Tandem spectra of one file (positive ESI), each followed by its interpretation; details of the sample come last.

{"Title": "F1", "PrecursorMz": 304.2998, "ChargeState": "1+", "msms": [[91.0547,415,"C7H7+"],[92.0580,35],[212.2372,251,"C14H30N+ (C7H8 lost)"],[213.2406,44],[304.2997,999,"precursor"]]}
Annotation: [M]+ of C21H38N: Benzododecinium, CCCCCCCCCCCC[N+](C)(C)Cc1ccccc1, or an isomer much like it. Class: Benzene and substituted derivatives. Estimated probability 0.97. It comes off at 311 s.
Structure candidates for C21H38N [M]+, most likely first: Benzododecinium, CCCCCCCCCCCC[N+](C)(C)Cc1ccccc1: 0.97 | other: 0.03

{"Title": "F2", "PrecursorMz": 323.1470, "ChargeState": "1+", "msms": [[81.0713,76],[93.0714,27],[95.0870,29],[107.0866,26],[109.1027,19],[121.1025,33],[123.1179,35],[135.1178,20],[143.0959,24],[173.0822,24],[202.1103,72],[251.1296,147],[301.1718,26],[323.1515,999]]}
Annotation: Unassigned. It comes off at 286 s.

{"Title": "F3", "PrecursorMz": 261.2211, "ChargeState": "1+", "msms": [[79.0548,129,"C6H7+"],[81.0705,209,"C6H9+"],[93.0704,241,"C7H9+"],[95.0860,193,"C7H11+"],[107.0859,236,"C8H11+"],[109.1014,110,"C8H13+"],[121.1013,293,"C9H13+"],[135.1168,294,"C10H15+"],[147.1167,110,"C11H15+"],[149.1324,272,"C11H17+"],[161.1324,135,"C12H17+"],[163.1480,253,"C12H19+ (C6H10O lost)"],[243.2106,401,"C18H27+ (H2O lost)"],[261.2211,999,"precursor"]]}
Annotation: The ion is C18H29O+. Estimated probability 1.00. It comes off at 304 s.

{"Title": "F4", "PrecursorMz": 218.1023, "ChargeState": "1+", "msms": [[86.0607,203,"C4H8NO+"],[87.0446,559,"C4H7O2+"],[101.0601,94,"C5H9O2+"],[111.0455,47],[112.0775,54],[130.0874,24],[144.1031,22],[147.0461,55],[155.0701,132,"C8H11O3+ (CH5NO2 lost)"],[158.0812,999,"C7H12NO3+ (C2H4O2 lost)"],[159.0849,98],[172.0969,149,"C8H14NO3+ (CH2O2 lost)"],[172.9548,54],[173.0830,47]]}
Annotation: Ion C9H16NO5+, likely [M+H]+ of C9H15NO5; structure open. Class: Carboxylic acids and derivatives. Estimated probability 0.98. It comes off at 276 s.
Structure candidates for C9H15NO5 [M+H]+, most likely first: 2-[2-acetyloxyethyl(formyl)amino]ethyl acetate, CC(=O)OCCN(C=O)CCOC(C)=O: 0.11 | other: 0.89

{"Title": "F5", "PrecursorMz": 293.2111, "ChargeState": "1+", "msms": [[79.0549,454,"C6H7+"],[81.0705,933,"C6H9+"],[93.0704,393,"C7H9+"],[95.0860,333,"C7H11+"],[105.0703,323,"C8H9+"],[107.0860,515,"C8H11+"],[109.0651,595,"C7H9O+"],[119.0858,369,"C9H11+"],[121.1014,325,"C9H13+"],[133.1013,421,"C10H13+"],[147.1169,324,"C11H15+"],[149.0961,548,"C10H13O+"],[275.2005,999,"C18H27O2+ (H2O lost)"],[293.2101,507,"precursor"]]}
Annotation: The ion is C18H29O3+. Class: Fatty Acyls. Estimated probability 1.00. It comes off at 313 s.

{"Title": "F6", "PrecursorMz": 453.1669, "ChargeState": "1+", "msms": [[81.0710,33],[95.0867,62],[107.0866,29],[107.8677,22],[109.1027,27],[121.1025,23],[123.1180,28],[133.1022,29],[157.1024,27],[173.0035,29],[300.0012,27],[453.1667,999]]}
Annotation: Not annotated. It comes off at 300 s.

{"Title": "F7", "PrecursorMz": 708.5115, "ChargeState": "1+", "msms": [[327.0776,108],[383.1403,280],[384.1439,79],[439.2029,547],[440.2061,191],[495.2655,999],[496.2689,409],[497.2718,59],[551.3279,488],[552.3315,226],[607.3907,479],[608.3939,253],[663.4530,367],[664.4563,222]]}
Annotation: No confident match or formula. It comes off at 356 s.

{"Title": "F8", "PrecursorMz": 353.2692, "ChargeState": "1+", "msms": [[81.0705,876,"C6H9+"],[89.0602,291],[93.0704,367,"C7H9+"],[95.0860,869,"C7H11+"],[107.0859,384,"C8H11+"],[109.1015,631,"C8H13+"],[121.1014,520,"C9H13+"],[123.1170,383,"C9H15+"],[135.1168,418,"C10H15+"],[149.1325,402,"C11H17+"],[243.2108,348,"C18H27+"],[245.2264,355,"C18H29+"],[261.2213,999,"C18H29O+ (C3H8O3 lost)"],[263.2369,351,"C18H31O+ (C3H6O3 lost)"]]}
Annotation: The ion is C21H37O4+. Estimated probability 1.00. It comes off at 315 s.

{"Title": "F9", "PrecursorMz": 716.5247, "ChargeState": "1+", "msms": [[81.0722,223],[83.0879,77],[85.1036,64],[93.0723,66],[95.0879,240],[97.1036,54],[109.1037,134],[121.1037,52],[123.1194,74],[335.2577,51,"C21H35O3+"],[574.4908,108],[575.5027,999,"C37H67O4+"],[576.5063,454],[577.5094,67]]}
Annotation: [M+H]+ of PE 34:2, C39H74NO8P (rule-based lipid annotation). It comes off at 334 s.

{"Title": "F10", "PrecursorMz": 383.3673, "ChargeState": "1+", "msms": [[81.0705,349,"C6H9+"],[95.0860,419,"C7H11+"],[97.1017,180,"C7H13+"],[107.0860,204,"C8H11+"],[109.1016,446,"C8H13+"],[121.1014,262,"C9H13+"],[123.1170,260,"C9H15+"],[133.1014,189,"C10H13+"],[135.1168,403,"C10H15+"],[147.1168,703,"C11H15+"],[149.1346,236],[161.1325,508,"C12H17+"],[175.1481,229,"C13H19+"],[383.3670,999,"precursor"]]}
Annotation: The ion is C28H47+. Estimated probability 1.00. It comes off at 312 s.
Structure candidates, most likely first: Campesterol, CC(C)C(C)CCC(C)C1CCC2C3CC=C4CC(O)CCC4(C)C3CCC12C as [M+H-H2O]+: 0.26 | 6alpha-hydroxycampestanol, CC(C)C(C)CCC(C)C1CCC2C3CC(O)C4CC(O)CCC4(C)C3CCC12C as [M+H-2H2O]+: 0.04 | other: 0.70

{"Title": "F11", "PrecursorMz": 353.2686, "ChargeState": "1+", "msms": [[81.0705,636,"C6H9+"],[93.0704,321,"C7H9+"],[95.0860,601,"C7H11+"],[107.0859,305,"C8H11+"],[109.1015,399,"C8H13+"],[121.1014,362,"C9H13+"],[123.1170,244,"C9H15+"],[135.1169,370,"C10H15+"],[149.1325,295,"C11H17+"],[173.1325,233,"C13H17+"],[243.2106,332,"C18H27+"],[261.2212,999,"C18H29O+ (C3H8O3 lost)"],[262.2245,259],[353.2684,213,"precursor"]]}
Annotation: The ion is C21H37O4+. Class: Fatty Acyls. Estimated probability 1.00. It comes off at 290 s.

{"Title": "F12", "PrecursorMz": 240.0842, "ChargeState": "1+", "msms": [[81.0712,87],[83.0868,56],[87.0446,682,"C4H7O2+"],[93.0713,63],[95.0862,105,"C7H11+"],[107.0871,61],[121.1014,94],[158.0812,272,"C7H12NO3+ (C2H3NaO2 lost)"],[172.0968,999,"C8H14NO3+ (CHNaO2 lost)"],[173.1003,121],[177.1660,64],[209.0595,83],[223.1727,75],[240.0845,75,"precursor"]]}
Annotation: Ion C9H15NNaO5+, likely [M+Na]+ of C9H15NO5; structure open. Class: Carboxylic acids and derivatives. Another ion of the same compound would help confirm this. Estimated probability 0.92. It comes off at 280 s.

{"Title": "F13", "PrecursorMz": 240.0842, "ChargeState": "1+", "msms": [[86.0614,52],[87.0446,647,"C4H7O2+"],[88.0486,42],[95.0871,57],[107.0873,47],[109.1022,25],[121.1023,35],[158.0811,273,"C7H12NO3+ (C2H3NaO2 lost)"],[172.0967,999,"C8H14NO3+ (CHNaO2 lost)"],[173.1027,95],[195.1399,26],[200.1072,135],[223.1729,64],[240.0855,73,"precursor"]]}
Annotation: Ion C9H15NNaO5+, likely [M+Na]+ of C9H15NO5; structure open. Class: Carboxylic acids and derivatives. Another ion of the same compound would help confirm this. Estimated probability 0.92. It comes off at 262 s.

{"Title": "F14", "PrecursorMz": 172.0968, "ChargeState": "1+", "msms": [[86.0606,32],[87.0446,999,"C4H7O2+ (C4H7NO lost)"],[88.0479,52],[89.0714,28],[100.1125,115,"C6H14N+ (C2O3 lost)"],[101.0600,22],[111.0443,28],[128.1435,77],[128.9860,27],[145.1011,20],[146.9964,67],[147.0382,56],[155.0703,27],[172.0967,243,"precursor"]]}
Annotation: The ion is C8H14NO3+. Estimated probability 0.99. It comes off at 292 s.

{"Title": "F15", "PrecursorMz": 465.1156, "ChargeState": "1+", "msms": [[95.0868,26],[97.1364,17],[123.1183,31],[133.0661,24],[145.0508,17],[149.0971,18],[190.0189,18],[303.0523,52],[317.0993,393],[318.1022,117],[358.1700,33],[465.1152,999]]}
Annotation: Unknown. It comes off at 288 s.

{"Title": "F16", "PrecursorMz": 194.1178, "ChargeState": "1+", "msms": [[107.0505,34],[109.1025,20],[109.9601,24],[121.1026,24],[135.0441,483,"C8H7O2+ (C3H9N lost)"],[135.1185,43],[136.0477,53],[149.1344,20],[150.0549,59,"C8H8NO2+ (C3H8 lost)"],[159.1189,21],[177.0569,26],[177.1296,21],[178.0498,101],[194.1176,999,"precursor"]]}
Annotation: The ion is C11H16NO2+. Estimated probability 0.98. It comes off at 265 s.

{"Title": "F17", "PrecursorMz": 261.2214, "ChargeState": "1+", "msms": [[81.0704,210,"C6H9+"],[93.0703,288,"C7H9+"],[95.0860,237,"C7H11+"],[107.0860,270,"C8H11+"],[109.1026,162],[121.1014,382,"C9H13+"],[135.1168,333,"C10H15+"],[145.1031,161],[147.1167,165,"C11H15+"],[149.1326,284,"C11H17+"],[161.1324,191,"C12H17+"],[163.1479,250,"C12H19+ (C6H10O lost)"],[243.2107,462,"C18H27+ (H2O lost)"],[261.2213,999,"precursor"]]}
Annotation: The ion is C18H29O+. Class: Fatty Acyls. Estimated probability 1.00. It comes off at 311 s.

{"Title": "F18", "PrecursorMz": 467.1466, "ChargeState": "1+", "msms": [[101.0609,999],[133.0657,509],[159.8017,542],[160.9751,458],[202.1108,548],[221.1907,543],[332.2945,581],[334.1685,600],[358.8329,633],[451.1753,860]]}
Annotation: Unknown. It comes off at 263 s.

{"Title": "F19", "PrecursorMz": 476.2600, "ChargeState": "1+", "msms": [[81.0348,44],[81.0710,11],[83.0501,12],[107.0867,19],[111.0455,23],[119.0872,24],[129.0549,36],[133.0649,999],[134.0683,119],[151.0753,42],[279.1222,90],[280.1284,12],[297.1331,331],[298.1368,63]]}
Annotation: Unknown. It comes off at 279 s.

{"Title": "F20", "PrecursorMz": 293.2107, "ChargeState": "1+", "msms": [[81.0705,175,"C6H9+"],[93.0703,123,"C7H9+"],[95.0860,144,"C7H11+"],[105.0703,160,"C8H9+"],[107.0859,114,"C8H11+"],[119.0857,127,"C9H11+"],[131.0858,123,"C10H11+"],[133.1012,192,"C10H13+"],[145.1013,121,"C11H13+"],[147.1170,130,"C11H15+"],[149.0233,96],[257.1895,167],[275.2004,999,"C18H27O2+ (H2O lost)"],[276.2037,252]]}
Annotation: Ion C18H29O3+, likely [M+H]+ of C18H28O3; structure open. Estimated probability 0.83. It comes off at 303 s.
Structure candidates for C18H28O3 [M+H]+, most likely first: 10-OPDA, CCC=CCC1C=CC(=O)C1CCCCCCCC(=O)O: 0.11 | 8-[3-oxo-2-[(E)-pent-2-enyl]cyclopenten-1-yl]octanoic acid, CCC=CCC1=C(CCCCCCCC(=O)O)CCC1=O: 0.11 | other: 0.78

{"Title": "F21", "PrecursorMz": 172.0966, "ChargeState": "1+", "msms": [[86.0606,31],[87.0446,999,"C4H7O2+ (C4H7NO lost)"],[88.0479,54],[89.0713,12],[92.0373,16],[100.1124,332,"C6H14N+ (C2O3 lost)"],[112.0760,15],[128.1434,195],[133.0635,18],[172.0967,234,"precursor"]]}
Annotation: The ion is C8H14NO3+. Estimated probability 0.99. It comes off at 355 s.

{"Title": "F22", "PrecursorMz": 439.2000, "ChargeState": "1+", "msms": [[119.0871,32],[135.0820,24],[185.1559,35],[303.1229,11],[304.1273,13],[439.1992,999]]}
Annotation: Unknown. It comes off at 295 s.

{"Title": "F23", "PrecursorMz": 716.5226, "ChargeState": "1+", "msms": [[81.0705,290,"C6H9+"],[83.0861,107,"C6H11+"],[85.1017,102,"C6H13+"],[93.0704,67,"C7H9+"],[95.0860,296,"C7H11+"],[97.1016,62,"C7H13+"],[109.1015,172,"C8H13+"],[121.1014,48,"C9H13+"],[123.1170,88,"C9H15+"],[306.2792,47,"C20H36NO+"],[574.4907,82],[575.5029,999,"C37H67O4+"],[576.5063,468],[577.5095,65]]}
Annotation: [M+H]+ of PE 34:2, C39H74NO8P (rule-based lipid annotation). It comes off at 340 s.

{"Title": "F24", "PrecursorMz": 399.2505, "ChargeState": "1+", "msms": [[83.0861,224,"C6H11+"],[84.0893,16],[98.9846,143,"H4O4P+"],[101.0965,352,"C6H13O+ (*CCOCCCC)"],[102.0998,28],[125.0000,51,"C2H6O4P+"],[143.0104,160,"C2H8O5P+"],[199.0730,999,"C6H16O5P+"],[200.0764,76],[225.0882,24,"C8H18O5P+"],[243.0992,27,"C8H20O6P+"],[299.1616,377,"C12H28O6P+ (*OP(=O)(OCCOCCCC)OCCOCCCC)"],[300.1651,59],[399.2505,58,"precursor"]]}
Annotation: [M+H]+, C18H39O7P, CCCCOCCOP(=O)(OCCOCCCC)OCCOCCCC, Tri(butoxyethyl)phosphate [level 2]. It comes off at 320 s.

{"Title": "F25", "PrecursorMz": 332.3310, "ChargeState": "1+", "msms": [[91.0547,519,"C7H7+"],[92.0580,37],[240.2683,290,"C16H34N+ (C7H8 lost)"],[241.2718,58],[332.3309,999,"precursor"]]}
Annotation: [M]+ of C23H42N: Benzyl-dimethyl-tetradecylammonium, CCCCCCCCCCCCCC[N+](C)(C)Cc1ccccc1, or an isomer much like it. Estimated probability 0.96. It comes off at 326 s.
Structure candidates for C23H42N [M]+, most likely first: Benzyl-dimethyl-tetradecylammonium, CCCCCCCCCCCCCC[N+](C)(C)Cc1ccccc1: 0.96 | other: 0.04

{"Title": "F26", "PrecursorMz": 353.2690, "ChargeState": "1+", "msms": [[81.0705,748,"C6H9+"],[93.0703,360,"C7H9+"],[95.0860,662,"C7H11+"],[107.0858,344,"C8H11+"],[109.1015,474,"C8H13+"],[121.1013,413,"C9H13+"],[123.1170,285,"C9H15+"],[135.1168,403,"C10H15+"],[149.1324,317,"C11H17+"],[163.1480,211,"C12H19+"],[173.1324,266,"C13H17+"],[243.2106,341,"C18H27+"],[261.2211,999,"C18H29O+ (C3H8O3 lost)"],[262.2245,286]]}
Annotation: The ion is C21H37O4+. Estimated probability 1.00. It comes off at 303 s.

{"Title": "F27", "PrecursorMz": 353.2686, "ChargeState": "1+", "msms": [[81.0705,483,"C6H9+"],[93.0704,280,"C7H9+"],[95.0860,500,"C7H11+"],[107.0859,294,"C8H11+"],[109.1015,355,"C8H13+"],[121.1015,334,"C9H13+"],[123.1171,215,"C9H15+"],[135.1169,318,"C10H15+"],[149.1325,265,"C11H17+"],[173.1325,200,"C13H17+"],[243.2108,313,"C18H27+"],[261.2212,999,"C18H29O+ (C3H8O3 lost)"],[262.2246,253],[353.2682,196,"precursor"]]}
Annotation: The ion is C21H37O4+. Class: Fatty Acyls. Estimated probability 1.00. It comes off at 296 s.

{"Title": "F28", "PrecursorMz": 240.0844, "ChargeState": "1+", "msms": [[81.0713,53],[86.0615,43],[87.0446,615,"C4H7O2+"],[89.0614,38],[93.0711,20],[95.0870,61],[107.0866,24],[109.1027,55],[121.1024,33],[158.0812,276,"C7H12NO3+ (C2H3NaO2 lost)"],[172.0968,999,"C8H14NO3+ (CHNaO2 lost)"],[173.1027,109],[223.1693,86],[240.0880,61]]}
Annotation: Ion C9H15NNaO5+, likely [M+Na]+ of C9H15NO5; structure open. Another ion of the same compound would help confirm this. Estimated probability 0.92. It comes off at 269 s.

{"Title": "F29", "PrecursorMz": 240.0845, "ChargeState": "1+", "msms": [[81.0711,36],[86.0614,51],[87.0446,610,"C4H7O2+"],[95.0869,52],[107.0870,42],[121.1021,20],[158.0811,244,"C7H12NO3+ (C2H3NaO2 lost)"],[172.0968,999,"C8H14NO3+ (CHNaO2 lost)"],[173.1026,111],[200.2404,68],[209.0597,639],[210.0664,70],[223.1688,64],[240.0840,62,"precursor"]]}
Annotation: Ion C9H15NNaO5+, likely [M+Na]+ of C9H15NO5; structure open. Class: Carboxylic acids and derivatives. Another ion of the same compound would help confirm this. Estimated probability 0.92. It comes off at 274 s.

{"Title": "F30", "PrecursorMz": 335.2579, "ChargeState": "1+", "msms": [[79.0549,205,"C6H7+"],[81.0705,563,"C6H9+"],[93.0704,309,"C7H9+"],[95.0860,546,"C7H11+"],[105.0702,107,"C8H9+"],[107.0859,255,"C8H11+"],[109.1016,300,"C8H13+"],[119.0872,120],[121.1014,210,"C9H13+"],[123.1169,134,"C9H15+"],[135.1168,203,"C10H15+"],[149.1323,117,"C11H17+"],[261.2213,121,"C18H29O+ (C3H6O2 lost)"],[335.2570,999,"precursor"]]}
Annotation: The ion is C21H35O3+. Estimated probability 1.00. It comes off at 311 s.

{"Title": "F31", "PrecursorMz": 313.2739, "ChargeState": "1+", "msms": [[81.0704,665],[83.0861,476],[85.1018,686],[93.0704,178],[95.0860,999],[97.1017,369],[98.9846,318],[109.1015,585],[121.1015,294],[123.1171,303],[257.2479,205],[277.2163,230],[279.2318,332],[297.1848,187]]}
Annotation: Not annotated. It comes off at 315 s.

{"Title": "F32", "PrecursorMz": 360.3624, "ChargeState": "1+", "msms": [[85.1017,14],[89.0602,92],[91.0547,446,"C7H7+"],[92.0581,33],[95.0860,9],[107.0706,5],[133.0860,14],[151.0966,29],[268.2997,269,"C18H38N+ (C7H8 lost)"],[269.3028,56],[360.3622,999,"precursor"]]}
Annotation: [M]+ of C25H46N: Cetalkonium, CCCCCCCCCCCCCCCC[N+](C)(C)Cc1ccccc1, or an isomer much like it. Class: Benzene and substituted derivatives. Estimated probability 0.94. It comes off at 355 s.
Structure candidates for C25H46N [M]+, most likely first: Cetalkonium, CCCCCCCCCCCCCCCC[N+](C)(C)Cc1ccccc1: 0.94 | other: 0.06

{"Title": "F33", "PrecursorMz": 240.0842, "ChargeState": "1+", "msms": [[84.9608,32],[86.0614,54],[87.0446,628,"C4H7O2+"],[89.0610,22],[95.0869,38],[109.1026,39],[121.1026,42],[158.0813,243,"C7H12NO3+ (C2H3NaO2 lost)"],[172.0967,999,"C8H14NO3+ (CHNaO2 lost)"],[173.1028,126],[205.1608,18],[209.0627,58],[223.1693,73],[240.0842,79,"precursor"]]}
Annotation: Ion C9H15NNaO5+, likely [M+Na]+ of C9H15NO5; structure open. Class: Carboxylic acids and derivatives. Another ion of the same compound would help confirm this. Estimated probability 0.92. It comes off at 286 s.

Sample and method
Species: Zea mays
MS platform: Q-Exactive
Health: infected
Method: Q-Exactive LC-MS/MS
Data set: 3D-Maize I
Tags: Maize, Metabolomics, LC-MS/MS
